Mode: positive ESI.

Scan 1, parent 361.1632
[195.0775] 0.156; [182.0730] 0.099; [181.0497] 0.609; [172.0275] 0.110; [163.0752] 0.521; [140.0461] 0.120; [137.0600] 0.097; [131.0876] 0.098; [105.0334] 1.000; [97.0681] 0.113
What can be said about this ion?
The ion is C20H25O6+. It comes off at 3.7 min.
Annotated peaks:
- 105.0334 C7H5O+
- 137.0600 C8H9O2+
- 140.0461 C7H8O3+•
- 163.0752 C10H11O2+ loss of C10H14O4
- 181.0497 C9H9O4+ loss of C11H16O2

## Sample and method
Organism or sample type: Homo sapiens
Instrument: maXis
Study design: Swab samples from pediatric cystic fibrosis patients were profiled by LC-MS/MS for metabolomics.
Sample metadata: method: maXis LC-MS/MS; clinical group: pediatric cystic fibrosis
Project: Pediatric CF samples
